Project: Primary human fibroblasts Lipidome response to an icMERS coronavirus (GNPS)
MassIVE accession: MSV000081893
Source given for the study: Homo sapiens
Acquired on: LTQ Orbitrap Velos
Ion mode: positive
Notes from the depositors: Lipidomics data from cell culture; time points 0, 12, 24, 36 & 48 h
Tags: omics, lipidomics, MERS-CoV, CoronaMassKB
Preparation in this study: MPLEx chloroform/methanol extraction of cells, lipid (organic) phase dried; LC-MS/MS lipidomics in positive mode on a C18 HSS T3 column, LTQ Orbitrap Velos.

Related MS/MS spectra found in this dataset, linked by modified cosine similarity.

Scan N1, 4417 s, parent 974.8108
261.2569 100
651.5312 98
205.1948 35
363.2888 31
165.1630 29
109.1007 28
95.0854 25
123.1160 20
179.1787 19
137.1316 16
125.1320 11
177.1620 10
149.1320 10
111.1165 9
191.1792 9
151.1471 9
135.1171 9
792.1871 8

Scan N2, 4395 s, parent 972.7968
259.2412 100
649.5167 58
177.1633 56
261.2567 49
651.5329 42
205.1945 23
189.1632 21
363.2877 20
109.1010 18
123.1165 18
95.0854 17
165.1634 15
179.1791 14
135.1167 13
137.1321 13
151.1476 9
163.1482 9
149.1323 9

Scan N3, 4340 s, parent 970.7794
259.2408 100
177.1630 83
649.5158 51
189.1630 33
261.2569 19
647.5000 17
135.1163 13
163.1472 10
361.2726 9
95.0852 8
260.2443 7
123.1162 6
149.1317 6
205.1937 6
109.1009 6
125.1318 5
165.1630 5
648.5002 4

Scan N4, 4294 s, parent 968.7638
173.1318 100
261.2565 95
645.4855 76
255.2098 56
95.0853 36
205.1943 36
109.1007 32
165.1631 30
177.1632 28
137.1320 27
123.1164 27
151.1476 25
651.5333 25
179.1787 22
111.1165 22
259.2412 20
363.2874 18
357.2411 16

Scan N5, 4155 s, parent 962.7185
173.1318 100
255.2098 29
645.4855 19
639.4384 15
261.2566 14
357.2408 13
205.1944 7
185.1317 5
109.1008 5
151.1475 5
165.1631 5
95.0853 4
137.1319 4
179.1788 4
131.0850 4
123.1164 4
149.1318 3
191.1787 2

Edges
N2 vs N3: delta m/z 2.0175, +H2
N2 vs N4: delta m/z 4.0330, +H4
N1 vs N2: delta m/z 2.0140, +H2
N4 vs N5: delta m/z 6.0453, +H6

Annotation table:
N3: Main product ions: 649.5158 C43H69O4+, 647.5000 C43H67O4+, 261.2569 C19H33+, 259.2408 C19H31+, 189.1630 C14H21+, 177.1630 C13H21+. Level 3: TG 60:11 | C63H100O6 | [M+NH4]+.
N2: Fragments: 649.5167 C43H69O4+, 261.2567 C19H33+, 259.2412 C19H31+, 177.1633 C13H21+. [M+NH4]+ of TG 60:10, C63H102O6 (rule-based lipid annotation).
N4: Ion C63H102NO6+, likely [M+NH4]+ of C63H98O6; structure open. Class: Prenol lipids.
N1: Lipid: TG 60:9 (C63H104O6, [M+NH4]+).
N5: Fragments: 645.4855 C43H65O4+, 639.4384 C43H59O4+, 357.2408 C23H33O3+, 261.2566 C19H33+, 255.2098 C19H27+, 173.1318 C13H17+. Ion C63H96NO6+, likely [M+NH4]+ of C63H92O6; structure open. Class: Prenol lipids.
